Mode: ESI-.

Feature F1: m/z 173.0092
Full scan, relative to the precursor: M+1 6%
ion at 111.0088, 100 = C5H3O3-
ion at 85.0295, 17 = C4H5O2-
ion at 131.0827, 13
ion at 155.0459, 4
ion at 57.0345, 4 = C3H5O-
ion at 67.0190, 4 = C4H3O-
ion at 129.0195, 3
Assignment: Ion formula C6H5O6-; adduct and structure open. Estimated probability 1.00. Elutes at 0.8 min. Collision energy 30.

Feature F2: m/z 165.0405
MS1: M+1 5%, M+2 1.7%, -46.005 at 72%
ion at 165.0405, 100 = C5H9O6- (precursor)
ion at 75.0087, 75 = C2H3O3-
ion at 147.0300, 14 = C5H7O5-
ion at 96.9697, 13
ion at 129.0193, 11 = C5H5O4-
ion at 99.0087, 9 = C4H3O3-
ion at 59.0138, 9 = C2H3O2-
ion at 89.0244, 5 = C3H5O3-
ion at 87.0087, 4 = C3H3O3-
ion at 85.0295, 4 = C4H5O2-
ion at 96.9604, 4
ion at 57.0346, 4 = C3H5O-
ion at 101.0245, 3 = C4H5O3-
Assignment: Ion formula C5H9O6-; adduct and structure open. Likely class: Organooxygen compounds. Estimated probability 1.00. Elutes at 0.7 min. Collision energy 30.

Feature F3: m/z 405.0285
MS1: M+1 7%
ion at 191.0197, 100 = C6H7O7-
ion at 111.0088, 49 = C5H3O3-
ion at 173.0092, 7 = C6H5O6-
ion at 96.9601, 6 = HO4S-
ion at 87.0087, 6 = C3H3O3-
ion at 129.0192, 4
Assignment: Ion C18H13O9S-; neutral C18H14O9S, RDBE 12; structure open. Elutes at 0.8 min. Collision energy 30.

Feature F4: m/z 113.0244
ion at 85.0295, 100 = C4H5O2-
ion at 113.0244, 36 = C5H5O3- (precursor)
ion at 44.9982, 31
ion at 57.0345, 24 = C3H5O-
ion at 95.0138, 9 = C5H3O2-
ion at 55.0189, 7 = C3H3O-
ion at 68.9957, 6
ion at 41.9985, 6
ion at 84.0217, 5
ion at 69.0345, 4 = C4H5O-
ion at 83.0139, 4 = C4H3O2-
Assignment: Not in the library, but it fragments like 1,2,4-benzenetriol (Oc1ccc(O)c(O)c1) offset by -12.0000 = -C. Likely C5H6O3, observed as [M-H]-. The link is tentative. Elutes at 0.8 min. Collision energy 30.

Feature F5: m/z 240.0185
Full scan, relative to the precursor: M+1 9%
ion at 240.0186, 100 = C6H10NO7S- (precursor)
ion at 158.0459, 72 = C6H8NO4-
ion at 128.0354, 69 = C5H6NO3-
ion at 89.0244, 59 = C3H5O3-
ion at 80.9652, 50 = HO3S-
ion at 114.0561, 36 = C5H8NO2-
ion at 167.9975, 29 = C3H6NO5S-
ion at 121.9918, 26 = C2H4NO3S-
ion at 160.9543, 22 = C4HO5S-
ion at 151.8858, 22
ion at 195.9124, 12
ion at 168.8902, 8
ion at 179.8827, 7
ion at 114.0199, 5 = C4H4NO3-
ion at 150.9710, 5 = C3H3O5S-
ion at 149.9857, 5 = C3H4NO4S-
ion at 86.0247, 4 = C3H4NO2-
ion at 222.9087, 4
ion at 152.8950, 4
ion at 82.9609, 4
ion at 150.9260, 3
ion at 196.0291, 3 = C5H10NO5S-
ion at 166.9112, 3
ion at 156.0310, 3
Assignment: C6H10NO7S-; most likely C6H11NO7S as [M-H]-. No structure assigned. Estimated probability 0.95. Elutes at 0.9 min. Collision energy 30.
Chance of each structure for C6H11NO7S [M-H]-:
  CC(O)C(=O)NC(CS(=O)(=O)O)C(=O)O (in silico), p=0.14
  CC(OC(=O)C(N)CS(=O)(=O)O)C(=O)O (in silico), p=0.07
  none of these, p=0.79

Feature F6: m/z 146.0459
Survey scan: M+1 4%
ion at 102.0560, 100 = C4H8NO2-
ion at 146.0459, 88 = C5H8NO4- (precursor)
ion at 128.0353, 70 = C5H6NO3-
ion at 74.0247, 22 = C2H4NO2-
ion at 116.0353, 18 = C4H6NO3-
ion at 84.0454, 9 = C4H6NO-
ion at 72.0455, 5 = C3H6NO-
ion at 98.0247, 4 = C4H4NO2-
Assignment: Ion formula C5H8NO4-; adduct and structure open. Likely class: Carboxylic acids and derivatives. Possibly formed in the source. Estimated probability 1.00. Elutes at 0.7 min. Collision energy 30.

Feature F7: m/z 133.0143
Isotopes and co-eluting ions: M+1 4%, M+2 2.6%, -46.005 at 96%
ion at 115.0037, 100 = C4H3O4-
ion at 133.0143, 72 = C4H5O5- (precursor)
ion at 71.0138, 29 = C3H3O2-
ion at 89.0245, 8 = C3H5O3-
ion at 72.9931, 7 = C2HO3-
Assignment: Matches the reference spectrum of Malic acid. Formula C4H6O5, ion [M-H]-, structure O=C(O)CC(O)C(=O)O. Elutes at 0.8 min. Collision energy 30.

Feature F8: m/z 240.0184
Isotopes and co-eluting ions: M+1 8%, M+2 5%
ion at 240.0183, 100 = C6H10NO7S- (precursor)
ion at 158.0458, 61 = C6H8NO4-
ion at 80.9651, 47 = HO3S-
ion at 114.0560, 45 = C5H8NO2-
ion at 89.0244, 42 = C3H5O3-
ion at 121.9917, 28 = C2H4NO3S-
ion at 167.9971, 24 = C3H6NO5S-
ion at 86.0248, 4 = C3H4NO2-
ion at 149.9864, 4 = C3H4NO4S-
ion at 61.9882, 3
ion at 71.0137, 3 = C3H3O2-
ion at 150.9709, 3 = C3H3O5S-
ion at 196.0281, 2
Assignment: C6H10NO7S-; most likely C6H11NO7S as [M-H]-. No structure assigned. Likely class: Carboxylic acids and derivatives. Estimated probability 0.99. Elutes at 0.7 min. Collision energy 30.
Chance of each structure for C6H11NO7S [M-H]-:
  CC(O)C(=O)NC(CS(=O)(=O)O)C(=O)O (in silico), p=0.14
  CC(OC(=O)C(N)CS(=O)(=O)O)C(=O)O (in silico), p=0.07
  none of these, p=0.79

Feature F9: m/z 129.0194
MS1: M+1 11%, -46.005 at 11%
ion at 85.0295, 100 = C4H5O2-
ion at 129.0194, 24 = C5H5O4- (precursor)
ion at 44.9982, 11 = CHO2-
ion at 57.0345, 7 = C3H5O-
ion at 73.0294, 4 = C3H5O2-
ion at 101.0245, 4 = C4H5O3-
Assignment: Ion formula C5H5O4-; adduct and structure open. Estimated probability 1.00. Elutes at 0.8 min. Collision energy 30.

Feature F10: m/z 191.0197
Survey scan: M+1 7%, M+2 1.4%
ion at 111.0087, 100 = C5H3O3-
ion at 87.0087, 36 = C3H3O3-
ion at 85.0294, 23 = C4H5O2-
ion at 191.0197, 18 = C6H7O7- (precursor)
ion at 129.0193, 8 = C5H5O4-
ion at 57.0345, 4 = C3H5O-
ion at 173.0092, 3 = C6H5O6-
Assignment: [M-H]- of Citric acid (C6H8O7); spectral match. O=C(O)CC(O)(CC(=O)O)C(=O)O. Elutes at 0.8 min. Collision energy 30.

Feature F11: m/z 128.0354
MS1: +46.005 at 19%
ion at 128.0353, 100 = C5H6NO3- (precursor)
ion at 85.0296, 4 = C4H5O2-
ion at 84.0456, 1 = C4H6NO-
ion at 44.9981, 1 = CHO2-
ion at 101.0241, 1 = C4H5O3-
ion at 57.0345, 1 = C3H5O-
Assignment: Ion formula C5H6NO3-; adduct and structure open. Estimated probability 1.00. Elutes at 0.8 min. Collision energy 30.

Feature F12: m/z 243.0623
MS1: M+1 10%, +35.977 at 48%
ion at 127.0513, 100 = C5H7N2O2-
ion at 128.0353, 50 = C5H6NO3-
ion at 243.0618, 37 = C9H11N2O6- (precursor)
ion at 115.0036, 35 = C4H3O4-
ion at 110.0248, 30 = C5H4NO2-
ion at 199.0727, 29 = C8H11N2O4-
ion at 155.0831, 13 = C7H11N2O2-
ion at 71.0139, 13 = C3H3O2-
ion at 153.0305, 12 = C6H5N2O3-
ion at 146.0458, 9 = C5H8NO4-
ion at 114.0556, 8 = C5H8NO2-
ion at 200.0565, 8 = C8H10NO5-
ion at 96.9697, 8
ion at 225.0505, 7
ion at 109.0402, 6 = C5H5N2O-
ion at 152.0356, 5 = C7H6NO3-
ion at 96.9602, 4
ion at 140.0352, 4 = C6H6NO3-
ion at 181.0629, 4 = C8H9N2O3-
ion at 185.0568, 4
Assignment: Ion formula C9H11N2O6-; adduct and structure open. Estimated probability 1.00. Elutes at 0.7 min. Collision energy 30.

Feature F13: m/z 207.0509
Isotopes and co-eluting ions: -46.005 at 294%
ion at 127.0037, 100 = C5H3O4-
ion at 73.0294, 80 = C3H5O2-
ion at 189.0042, 49
ion at 161.0455, 43 = C6H9O5-
ion at 101.0244, 31 = C4H5O3-
ion at 83.0139, 23 = C4H3O2-
ion at 59.0138, 19 = C2H3O2-
ion at 87.0087, 19 = C3H3O3-
ion at 99.0086, 14 = C4H3O3-
ion at 103.0038, 12 = C3H3O4-
ion at 133.0144, 11 = C4H5O5-
ion at 133.0506, 9 = C5H9O4-
ion at 57.0345, 7 = C3H5O-
ion at 115.0039, 6 = C4H3O4-
ion at 89.0248, 4 = C3H5O3-
ion at 96.9601, 4
ion at 126.0197, 4
ion at 71.0142, 3
ion at 75.0090, 3
Assignment: Ion formula C7H11O7-; adduct and structure open. Estimated probability 1.00. Elutes at 0.8 min. Collision energy 30.

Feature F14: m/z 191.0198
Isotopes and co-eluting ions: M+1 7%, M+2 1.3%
ion at 44.9982, 100 = CHO2-
ion at 111.0088, 90 = C5H3O3-
ion at 113.0133, 71
ion at 85.0295, 40 = C4H5O2-
ion at 147.0300, 38 = C5H7O5-
ion at 87.0087, 37 = C3H3O3-
ion at 75.0088, 31 = C2H3O3-
ion at 129.0193, 27 = C5H5O4-
ion at 99.0087, 25 = C4H3O3-
ion at 89.0130, 25
ion at 59.0138, 16 = C2H3O2-
ion at 112.0122, 13
ion at 57.0345, 13 = C3H5O-
ion at 165.0406, 11
ion at 87.0337, 11
ion at 72.9931, 10 = C2HO3-
ion at 131.0240, 8
ion at 101.0246, 7 = C4H5O3-
ion at 89.0239, 6 = C3H5O3-
ion at 88.0125, 5
ion at 175.0141, 5
ion at 71.0138, 5 = C3H3O2-
ion at 86.0330, 4
ion at 103.0040, 3
ion at 131.0354, 3
ion at 117.0194, 3
Assignment: Ion formula C6H7O7-; adduct and structure open. This ion alone may not settle the call. Estimated probability 0.93. Elutes at 0.7 min. Collision energy 30.

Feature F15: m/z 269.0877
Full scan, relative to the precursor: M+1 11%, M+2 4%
ion at 89.0244, 100 = C3H5O3-
Assignment: Ion formula C9H17O9-; adduct and structure open. Estimated probability 0.99. Elutes at 0.8 min. Collision energy 30.

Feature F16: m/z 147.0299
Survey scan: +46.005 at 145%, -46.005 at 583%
ion at 129.0193, 100 = C5H5O4-
ion at 147.0300, 61 = C5H7O5- (precursor)
ion at 85.0294, 34 = C4H5O2-
ion at 103.0401, 20 = C4H7O3-
ion at 87.0088, 17 = C3H3O3-
ion at 59.0138, 16 = C2H3O2-
ion at 101.0244, 15 = C4H5O3-
ion at 57.0345, 14 = C3H5O-
ion at 102.9487, 8
ion at 103.0595, 7
ion at 99.0086, 7 = C4H3O3-
ion at 75.0087, 5 = C2H3O3-
ion at 71.0138, 4
ion at 58.9589, 3
Assignment: Ion formula C5H7O5-; adduct and structure open. Likely class: Fatty Acyls. Estimated probability 1.00. Elutes at 0.8 min. Collision energy 30.

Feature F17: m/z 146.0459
ion at 102.0561, 100 = C4H8NO2-
ion at 146.0459, 83 = C5H8NO4- (precursor)
ion at 128.0354, 65 = C5H6NO3-
ion at 74.0247, 10 = C2H4NO2- glycinate
ion at 116.0353, 7 = C4H6NO3-
ion at 129.0192, 6 = C5H5O4-
ion at 102.0200, 4
ion at 84.0456, 4
ion at 58.0296, 3
Assignment: C5H9NO4, seen as [M-H]-; assigned to glutamic acid, NC(CCC(=O)O)C(=O)O. Estimated probability 0.93. Elutes at 0.8 min. Collision energy 30.
Chance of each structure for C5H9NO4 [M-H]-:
  glutamic acid, NC(CCC(=O)O)C(=O)O, p=0.93
  none of these, p=0.07

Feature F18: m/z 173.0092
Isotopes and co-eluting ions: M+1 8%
ion at 111.0088, 100 = C5H3O3-
ion at 131.0826, 40
ion at 85.0295, 19 = C4H5O2-
ion at 155.0462, 9
ion at 129.0192, 5 = C5H5O4-
ion at 58.0298, 5
ion at 154.9985, 4
ion at 96.9601, 4
ion at 96.9696, 4
ion at 67.0189, 4
ion at 114.0195, 4
ion at 57.0345, 3
ion at 173.0091, 3 = C6H5O6- (precursor)
Assignment: C6H5O6-; most likely C6H6O6 as [M-H]-. No structure assigned. Estimated probability 0.92. Elutes at 0.7 min. Collision energy 30.
Chance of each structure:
  4-hydroxy-2,6-dioxooxane-4-carboxylic acid, O=C1CC(O)(C(=O)O)CC(=O)O1 as [M-H]- (in silico), p=0.06
  5-oxooxolane-2,3-dicarboxylic acid, O=C1CC(C(=O)O)C(C(=O)O)O1 as [M-H]-, p=0.06
  3-(carboxymethyl)-4-oxooxetane-2-carboxylic acid, O=C(O)CC1C(=O)OC1C(=O)O as [M-H]-, p=0.05
  3,4-dihydroxyhexa-2,4-dienedioic acid, O=C(O)C=C(O)C(O)=CC(=O)O as [M-H]-, p=0.04
  Citric acid, O=C(O)CC(O)(CC(=O)O)C(=O)O as [M-H-H2O]-, p=0.04
  none of these, p=0.75

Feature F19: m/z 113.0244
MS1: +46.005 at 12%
ion at 85.0295, 100 = C4H5O2-
ion at 113.0245, 42 = C5H5O3- (precursor)
ion at 44.9982, 34 = CHO2-
ion at 57.0345, 23 = C3H5O-
ion at 68.9957, 10
ion at 41.9986, 9
ion at 69.0346, 8 = C4H5O-
ion at 95.0140, 7 = C5H3O2-
ion at 55.0189, 7 = C3H3O-
ion at 84.0218, 5
ion at 83.0141, 3
Assignment: Ion formula C5H5O3-; adduct and structure open. Estimated probability 1.00. Elutes at 0.9 min. Collision energy 30.

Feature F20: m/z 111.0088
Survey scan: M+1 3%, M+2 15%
ion at 111.0088, 100 = C5H3O3- (precursor)
ion at 67.0189, 45 = C4H3O-
ion at 41.9985, 15
ion at 83.0140, 3 = C4H3O2-
ion at 78.9591, 2
ion at 55.0188, 1
ion at 41.0032, 1
Assignment: C5H3O3-; most likely C5H4O3 as [M-H]-. No structure assigned. Estimated probability 0.98. Elutes at 0.7 min. Collision energy 30.
Chance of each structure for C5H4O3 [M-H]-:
  5-hydroxyfuran-2-carbaldehyde, O=Cc1ccc(O)o1, p=0.12
  5-hydroxypyran-2-one, O=c1ccc(O)co1, p=0.04
  3-hydroxy-2H-pyran-2-one, O=c1occcc1O, p=0.04
  none of these, p=0.80

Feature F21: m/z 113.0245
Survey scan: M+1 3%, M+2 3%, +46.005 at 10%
ion at 85.0294, 100 = C4H5O2-
ion at 44.9982, 73 = CHO2-
ion at 113.0245, 38 = C5H5O3- (precursor)
ion at 57.0345, 22 = C3H5O-
ion at 41.9985, 9
ion at 95.0138, 8 = C5H3O2-
ion at 55.0189, 7 = C3H3O-
ion at 84.0216, 5
ion at 68.9956, 5
ion at 69.0346, 4 = C4H5O-
ion at 83.0138, 4
Assignment: Ion formula C5H5O3-; adduct and structure open. Possibly formed in the source. Estimated probability 1.00. Elutes at 0.7 min. Collision energy 30.

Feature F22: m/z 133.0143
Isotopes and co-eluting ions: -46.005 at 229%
ion at 115.0037, 100 = C4H3O4-
ion at 133.0143, 69 = C4H5O5- (precursor)
ion at 71.0138, 33 = C3H3O2-
ion at 96.9696, 12
ion at 89.0244, 8 = C3H5O3-
ion at 72.9931, 8 = C2HO3-
Assignment: C4H6O5, seen as [M-H]-. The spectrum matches Malic acid, O=C(O)CC(O)C(=O)O (MSI level 2). Stereochemistry is not determined. Compound class: Organic acids and derivatives / Hydroxy acids and derivatives. Elutes at 0.8 min. Collision energy 30.

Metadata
Organism: Lacticaseibacillus casei
Mass spectrometer: Thermo Orbitrap Exploris 120
Study design: Evolved and wild-type Lacticaseibacillus casei were exposed to hydrogen peroxide oxidative stress for 2 hours. Untargeted metabolomics compared the metabolic pathways of the two strains in positive and negative ion modes.
Run details: dose: 1.5 mM; method: negative ion mode, reversed phase; genotype: evolved strain; time: 2 hours; medium: MRS; material: bacterial cells; treatment: hydrogen peroxide oxidative stress
Dataset: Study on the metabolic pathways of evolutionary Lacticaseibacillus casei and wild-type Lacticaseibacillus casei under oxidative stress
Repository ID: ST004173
